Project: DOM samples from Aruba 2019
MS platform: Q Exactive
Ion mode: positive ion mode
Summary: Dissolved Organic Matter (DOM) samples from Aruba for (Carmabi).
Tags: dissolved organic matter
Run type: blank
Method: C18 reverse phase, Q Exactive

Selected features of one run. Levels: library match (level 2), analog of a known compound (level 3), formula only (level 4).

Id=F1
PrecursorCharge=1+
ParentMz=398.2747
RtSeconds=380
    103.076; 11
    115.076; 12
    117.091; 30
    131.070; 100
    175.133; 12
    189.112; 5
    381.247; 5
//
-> C18H40NO8+; most likely C18H36O8 as [M+NH4]+. No structure assigned. Class: Organooxygen compounds.
Chance of each structure for C18H36O8 [M+NH4]+: CC(O)COC(C)COC(C)COC(C)COC(C)COC(C)C(=O)O (in silico) (0.14); CC(O)COC(C)COC(C)COC(C)C(=O)OC(C)COC(C)CO (0.05); none of these (0.81)
Peaks: 103.076: C5H11O2+; 115.076: C6H11O2+; 117.091: C6H13O2+; 131.070: C6H11O3+; 175.133: C9H19O3+; 189.112: C9H17O4+

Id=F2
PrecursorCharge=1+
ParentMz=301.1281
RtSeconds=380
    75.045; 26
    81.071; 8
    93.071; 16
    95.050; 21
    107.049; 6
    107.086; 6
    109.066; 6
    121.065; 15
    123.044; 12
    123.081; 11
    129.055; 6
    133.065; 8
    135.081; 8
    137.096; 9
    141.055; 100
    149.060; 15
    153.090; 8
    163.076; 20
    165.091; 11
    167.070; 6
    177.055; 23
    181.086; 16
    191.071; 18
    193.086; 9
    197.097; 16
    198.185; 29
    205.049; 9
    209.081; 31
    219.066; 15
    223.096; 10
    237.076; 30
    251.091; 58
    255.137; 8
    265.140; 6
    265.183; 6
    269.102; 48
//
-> C14H21O7+; most likely C14H20O7 as [M+H]+. No structure assigned.
Peaks: 75.045: C3H7O2+; 81.071: C6H9+; 93.071: C7H9+; 95.050: C6H7O+; 107.049: C7H7O+; 107.086: C8H11+; 109.066: C7H9O+; 121.065: C8H9O+; 123.044: C7H7O2+; 123.081: C8H11O+; 129.055: C6H9O3+; 133.065: C9H9O+; 135.081: C9H11O+; 137.096: C9H13O+; 141.055: C7H9O3+; 149.060: C9H9O2+; 153.090: C9H13O2+; 163.076: C10H11O2+; 165.091: C10H13O2+; 167.070: C9H11O3+; 181.086: C10H13O3+; 191.071: C11H11O3+; 193.086: C11H13O3+; 205.049: C11H9O4+ loss of C3H12O3; 209.081: C11H13O4+ loss of C3H8O3; 219.066: C12H11O4+ loss of C2H10O3; 237.076: C12H13O5+ loss of C2H8O2; 251.091: C13H15O5+ loss of CH6O2; 269.102: C13H17O6+ loss of CH4O

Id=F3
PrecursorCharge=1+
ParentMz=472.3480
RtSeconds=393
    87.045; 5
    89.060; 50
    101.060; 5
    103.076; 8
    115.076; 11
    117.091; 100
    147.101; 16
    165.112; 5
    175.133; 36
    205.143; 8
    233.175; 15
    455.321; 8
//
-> C22H50NO9+; most likely C22H46O9 as [M+NH4]+. No structure assigned. Class: Organooxygen compounds.
Chance of each structure for C22H46O9 [M+NH4]+: CC(CO)OCC(C)OCC(C)OCC(C)OCC(C)OCC(C)OCCOCCO (in silico) (0.09); COCC(O)COC(C)COC(C)COC(C)COC(C)COC(C)COC(C)CO (0.04); none of these (0.87)
Peaks: 87.045: C4H7O2+; 89.060: C4H9O2+; 101.060: C5H9O2+; 103.076: C5H11O2+; 115.076: C6H11O2+; 117.091: C6H13O2+; 147.101: C7H15O3+; 165.112: C7H17O4+; 175.133: C9H19O3+; 205.143: C10H21O4+; 233.175: C12H25O4+

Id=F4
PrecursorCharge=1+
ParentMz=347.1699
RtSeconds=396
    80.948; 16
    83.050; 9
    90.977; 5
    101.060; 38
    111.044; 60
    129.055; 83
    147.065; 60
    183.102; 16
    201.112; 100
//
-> C16H27O8+; most likely C16H26O8 as [M+H]+. No structure assigned.
Chance of each structure for C16H26O8 [M+H]+: 6-[4-(5-carboxypentanoyloxy)butoxy]-6-oxohexanoic acid, O=C(O)CCCCC(=O)OCCCCOC(=O)CCCCC(=O)O (0.46); 6-[3-(5-carboxypentanoyloxy)butoxy]-6-oxohexanoic acid, CC(CCOC(=O)CCCCC(=O)O)OC(=O)CCCCC(=O)O (0.15); CC(COC(=O)CCCCC(=O)O)COC(=O)CCCCC(=O)O (0.05); none of these (0.34)
Peaks: 83.050: C5H7O+; 101.060: C5H9O2+; 111.044: C6H7O2+; 129.055: C6H9O3+; 147.065: C6H11O4+; 183.102: C10H15O3+; 201.112: C10H17O4+

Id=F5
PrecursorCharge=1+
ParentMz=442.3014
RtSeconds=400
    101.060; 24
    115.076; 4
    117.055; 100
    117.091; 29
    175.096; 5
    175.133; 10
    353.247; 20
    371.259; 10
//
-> C20H44NO9+; most likely C20H40O9 as [M+NH4]+. No structure assigned.
Peaks: 101.060: C5H9O2+; 115.076: C6H11O2+; 117.055: C5H9O3+; 117.091: C6H13O2+; 175.096: C8H15O4+; 175.133: C9H19O3+

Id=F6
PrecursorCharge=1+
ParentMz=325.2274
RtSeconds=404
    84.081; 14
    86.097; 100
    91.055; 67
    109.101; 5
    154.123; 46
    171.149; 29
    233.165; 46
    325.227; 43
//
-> Level 3: C21H29N2O | [M]+ | Denatonium or isomer | CC[N+](CC)(CC(=O)Nc1c(C)cccc1C)Cc1ccccc1. (Organic acids and derivatives > Carboxylic acids and derivatives).
Peaks: 84.081: C5H10N+; 86.097: C5H12N+; 91.055: C7H7+; 233.165: C14H21N2O+ loss of C7H8; 325.227: C21H29N2O+ precursor

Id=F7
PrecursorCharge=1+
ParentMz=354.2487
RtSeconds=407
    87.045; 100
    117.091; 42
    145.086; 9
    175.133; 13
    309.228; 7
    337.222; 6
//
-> C16H36NO7+; most likely C16H32O7 as [M+NH4]+. No structure assigned.
Chance of each structure for C16H32O7 [M+NH4]+: CC(O)COC(C)COC(C)COC(C)COC(C)COC=O (in silico) (0.08); O=COCCCOCCCOCCCOCCCOCCCO (in silico) (0.06); none of these (0.86)
Peaks: 87.045: C4H7O2+; 117.091: C6H13O2+; 145.086: C7H13O3+; 175.133: C9H19O3+; 309.228: C15H33O6+ loss of CH3NO; 337.222: C16H33O7+ loss of NH3

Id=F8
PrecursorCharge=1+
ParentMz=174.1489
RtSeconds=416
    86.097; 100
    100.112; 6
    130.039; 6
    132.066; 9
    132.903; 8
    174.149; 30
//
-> C9H20NO2+; most likely C9H19NO2 as [M+H]+. No structure assigned.
Peaks: 86.097: C5H12N+ loss of C4H8O2; 100.112: C6H14N+ loss of C3H6O2; 174.149: C9H20NO2+ precursor

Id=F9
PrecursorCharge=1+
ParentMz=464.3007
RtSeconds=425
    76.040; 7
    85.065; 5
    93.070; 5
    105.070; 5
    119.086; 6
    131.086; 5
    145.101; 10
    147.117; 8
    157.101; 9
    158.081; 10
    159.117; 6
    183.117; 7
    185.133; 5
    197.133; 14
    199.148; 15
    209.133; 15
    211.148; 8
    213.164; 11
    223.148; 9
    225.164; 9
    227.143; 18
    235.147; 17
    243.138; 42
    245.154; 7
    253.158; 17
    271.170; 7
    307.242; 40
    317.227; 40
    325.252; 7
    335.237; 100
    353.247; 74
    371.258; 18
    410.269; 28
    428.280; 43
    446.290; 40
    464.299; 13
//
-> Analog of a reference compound (CC(CCC(=O)OCCN)C1CCC2C3C(O)CC4CC(O)CCC4(C)C3CC(=O)C12C); mass difference +13.9793, +O -H2. Ion C26H42NO6+, neutral C26H41NO6. Likely change: CH2 oxidized to a carbonyl. The scaffold is a hypothesis.
Peaks: 76.040: C2H6NO2+; 105.070: C8H9+; 119.086: C9H11+; 131.086: C10H11+; 147.117: C11H15+; 157.101: C12H13+; 158.081: C7H12NO3+; 159.117: C12H15+; 183.117: C14H15+; 185.133: C14H17+; 197.133: C15H17+; 199.148: C15H19+; 211.148: C16H19+; 213.164: C16H21+; 225.164: C17H21+; 227.143: C16H19O+; 243.138: C16H19O2+; 245.154: C16H21O2+; 253.158: C18H21O+; 271.170: C18H23O2+; 307.242: C23H31+; 317.227: C24H29+; 325.252: C23H33O+; 335.237: C24H31O+; 353.247: C24H33O2+; 371.258: C24H35O3+ loss of C2H7NO3; 410.269: C26H36NO3+ loss of 3 H2O; 428.280: C26H38NO4+ loss of 2 H2O; 446.290: C26H40NO5+ loss of H2O; 464.299: C26H42NO6+ precursor

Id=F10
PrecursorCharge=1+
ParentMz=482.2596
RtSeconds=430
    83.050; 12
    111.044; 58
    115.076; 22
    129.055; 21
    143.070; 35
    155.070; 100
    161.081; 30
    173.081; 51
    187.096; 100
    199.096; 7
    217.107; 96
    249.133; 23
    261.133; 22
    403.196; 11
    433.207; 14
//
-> C21H40NO11+; most likely C21H36O11 as [M+NH4]+. No structure assigned.
Peaks: 83.050: C5H7O+; 111.044: C6H7O2+; 115.076: C6H11O2+; 129.055: C6H9O3+; 143.070: C7H11O3+; 155.070: C8H11O3+; 161.081: C7H13O4+; 173.081: C8H13O4+; 187.096: C9H15O4+; 199.096: C10H15O4+; 217.107: C10H17O5+; 249.133: C11H21O6+; 261.133: C12H21O6+; 403.196: C19H31O9+ loss of C2H9NO2; 433.207: C20H33O10+ loss of CH7NO

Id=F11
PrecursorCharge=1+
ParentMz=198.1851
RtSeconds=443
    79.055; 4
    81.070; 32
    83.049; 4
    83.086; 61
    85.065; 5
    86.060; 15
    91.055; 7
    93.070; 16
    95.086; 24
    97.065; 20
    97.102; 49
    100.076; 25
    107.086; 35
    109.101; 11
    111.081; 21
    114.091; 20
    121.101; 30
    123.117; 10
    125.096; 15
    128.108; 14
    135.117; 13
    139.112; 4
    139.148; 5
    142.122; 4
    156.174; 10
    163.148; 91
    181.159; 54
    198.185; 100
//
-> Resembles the [M+H-H2O]+ spectrum of 3-hydroxylauric acid (CCCCCCCCCC(O)CC(=O)O, m/z 199.1693); the precursor differs by +HN -O. Ion formula C12H24NO+. Likely change: O replaced by NH (such as acid to amide).
Peaks: 79.055: C6H7+; 81.070: C6H9+; 83.049: C5H7O+; 83.086: C6H11+; 85.065: C5H9O+; 86.060: C4H8NO+; 93.070: C7H9+; 95.086: C7H11+; 97.065: C6H9O+; 97.102: C7H13+; 100.076: C5H10NO+ loss of C7H14; 107.086: C8H11+ loss of C4H13NO; 109.101: C8H13+ loss of C4H11NO; 111.081: C7H11O+ loss of C5H13N; 114.091: C6H12NO+ loss of C6H12; 121.101: C9H13+ loss of C3H11NO; 123.117: C9H15+ loss of C3H9NO; 125.096: C8H13O+ loss of C4H11N; 128.108: C7H14NO+ loss of C5H10; 135.117: C10H15+ loss of C2H9NO; 139.112: C9H15O+ loss of C3H9N; 139.148: C10H19+ loss of C2H5NO; 142.122: C8H16NO+ loss of C4H8; 163.148: C12H19+ loss of H2O + NH3; 181.159: C12H21O+ loss of NH3; 198.185: C12H24NO+ precursor

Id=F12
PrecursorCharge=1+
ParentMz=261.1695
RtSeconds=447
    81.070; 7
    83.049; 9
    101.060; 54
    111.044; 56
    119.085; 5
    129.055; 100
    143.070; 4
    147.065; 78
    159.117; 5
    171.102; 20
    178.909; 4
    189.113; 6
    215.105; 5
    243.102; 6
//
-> C13H25O5+; most likely C13H24O5 as [M+H]+. No structure assigned.
Peaks: 81.070: C6H9+; 83.049: C5H7O+; 101.060: C5H9O2+; 111.044: C6H7O2+; 119.085: C9H11+; 129.055: C6H9O3+; 143.070: C7H11O3+; 147.065: C6H11O4+; 159.117: C12H15+; 171.102: C9H15O3+ loss of C4H10O2; 189.113: C9H17O4+ loss of C4H8O

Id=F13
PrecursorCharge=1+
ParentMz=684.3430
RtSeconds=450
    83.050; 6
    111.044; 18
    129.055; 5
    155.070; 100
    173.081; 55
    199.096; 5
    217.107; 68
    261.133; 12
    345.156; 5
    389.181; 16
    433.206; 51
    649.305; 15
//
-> C30H54NO16+; most likely C30H50O16 as [M+NH4]+. No structure assigned. Class: Carboxylic acids and derivatives.
Peaks: 83.050: C5H7O+; 111.044: C6H7O2+; 129.055: C6H9O3+; 155.070: C8H11O3+; 173.081: C8H13O4+; 199.096: C10H15O4+; 217.107: C10H17O5+; 261.133: C12H21O6+; 345.156: C16H25O8+; 389.181: C18H29O9+; 433.206: C20H33O10+

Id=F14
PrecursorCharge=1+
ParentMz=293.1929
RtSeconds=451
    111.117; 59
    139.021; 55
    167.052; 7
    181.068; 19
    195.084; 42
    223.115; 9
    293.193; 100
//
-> Ion formula C18H29OS+; adduct and structure open.
Peaks: 111.117: C8H15+; 139.021: C7H7OS+; 167.052: C9H11OS+; 181.068: C10H13OS+; 195.084: C11H15OS+ loss of C7H14; 223.115: C13H19OS+ loss of C5H10; 293.193: C18H29OS+ precursor

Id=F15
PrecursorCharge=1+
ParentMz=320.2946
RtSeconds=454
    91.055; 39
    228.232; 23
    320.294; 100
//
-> Ion formula C21H38NO+; adduct and structure open.
Chance of each structure for C21H38NO [M]+: benzyl-(2-hydroxydodecyl)-dimethylazanium, CCCCCCCCCCC(O)C[N+](C)(C)Cc1ccccc1 (0.18); benzyl-(12-hydroxydodecyl)-dimethylazanium, C[N+](C)(CCCCCCCCCCCCO)Cc1ccccc1 (0.12); benzyl-(11-hydroxydodecyl)-dimethylazanium, CC(O)CCCCCCCCCC[N+](C)(C)Cc1ccccc1 (0.05); none of these (0.65)
Peaks: 91.055: C7H7+; 228.232: C14H30NO+ loss of C7H8; 320.294: C21H38NO+ precursor

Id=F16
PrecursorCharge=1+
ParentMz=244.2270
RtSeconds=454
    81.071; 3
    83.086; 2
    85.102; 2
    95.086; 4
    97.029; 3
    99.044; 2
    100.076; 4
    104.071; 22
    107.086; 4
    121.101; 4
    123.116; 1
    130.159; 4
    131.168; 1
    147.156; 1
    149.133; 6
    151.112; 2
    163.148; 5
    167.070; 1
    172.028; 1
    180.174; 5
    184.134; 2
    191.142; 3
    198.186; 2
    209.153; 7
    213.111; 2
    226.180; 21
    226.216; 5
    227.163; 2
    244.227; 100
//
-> Ion formula C14H30NO2+; adduct and structure open.
Peaks: 81.071: C6H9+; 83.086: C6H11+; 85.102: C6H13+; 95.086: C7H11+; 99.044: C5H7O2+; 100.076: C5H10NO+; 104.071: C4H10NO2+; 107.086: C8H11+; 121.101: C9H13+; 123.116: C9H15+; 130.159: C8H20N+; 149.133: C11H17+ loss of C3H13NO2; 163.148: C12H19+ loss of C2H11NO2; 180.174: C12H22N+ loss of C2H8O2; 198.186: C12H24NO+ loss of C2H6O; 226.216: C14H28NO+ loss of H2O; 244.227: C14H30NO2+ precursor

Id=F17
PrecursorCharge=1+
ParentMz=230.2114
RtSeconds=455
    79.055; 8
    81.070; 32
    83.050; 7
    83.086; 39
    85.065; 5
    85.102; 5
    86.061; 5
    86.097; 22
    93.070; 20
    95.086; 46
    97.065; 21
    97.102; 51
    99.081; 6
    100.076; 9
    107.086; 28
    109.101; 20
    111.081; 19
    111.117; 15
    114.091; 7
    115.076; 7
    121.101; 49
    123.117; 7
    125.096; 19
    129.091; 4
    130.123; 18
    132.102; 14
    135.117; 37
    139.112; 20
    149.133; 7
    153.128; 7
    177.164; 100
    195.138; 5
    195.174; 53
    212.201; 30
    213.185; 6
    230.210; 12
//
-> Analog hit: delta-Tridecalactone | CCCCCCCCC1CCCC(=O)O1 | [M+H]+ | delta +17.0265 | +H3N. Ion formula C13H28NO2+. Reads as ammonia added, most simply the ammonium adduct of the same compound. The scaffold is a hypothesis.
Peaks: 81.070: C6H9+; 83.086: C6H11+; 85.102: C6H13+; 93.070: C7H9+; 95.086: C7H11+; 97.102: C7H13+; 99.081: C6H11O+; 107.086: C8H11+; 109.101: C8H13+; 111.117: C8H15+; 115.076: C6H11O2+; 121.101: C9H13+; 123.117: C9H15+; 125.096: C8H13O+; 129.091: C7H13O2+; 130.123: C7H16NO+; 132.102: C6H14NO2+ loss of C7H14; 135.117: C10H15+ loss of C3H13NO2; 149.133: C11H17+ loss of C2H11NO2; 153.128: C10H17O+ loss of C3H11NO; 177.164: C13H21+ loss of 2 H2O + NH3; 195.174: C13H23O+ loss of H2O + NH3; 212.201: C13H26NO+ loss of H2O; 213.185: C13H25O2+ loss of NH3; 230.210: C13H28NO2+ precursor

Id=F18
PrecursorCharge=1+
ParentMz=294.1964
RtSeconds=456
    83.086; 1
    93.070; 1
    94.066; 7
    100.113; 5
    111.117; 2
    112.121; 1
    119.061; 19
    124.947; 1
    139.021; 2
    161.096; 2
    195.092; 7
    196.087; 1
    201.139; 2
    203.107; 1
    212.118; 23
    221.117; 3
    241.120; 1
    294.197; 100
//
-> C19H24N3+; most likely C19H23N3 as [M+H]+. No structure assigned.
Chance of each structure for C19H23N3 [M+H]+: 2-cyclohexyl-1,3-diphenylguanidine, c1ccc(NC(=NC2CCCCC2)Nc2ccccc2)cc1 (0.30); none of these (0.70)
Peaks: 83.086: C6H11+; 93.070: C7H9+; 94.066: C6H8N+; 100.113: C6H14N+; 111.117: C8H15+; 119.061: C7H7N2+; 195.092: C13H11N2+ loss of C6H13N; 196.087: C12H10N3+ loss of C7H14; 201.139: C13H17N2+ loss of C6H7N; 212.118: C13H14N3+ loss of C6H10; 294.197: C19H24N3+ precursor
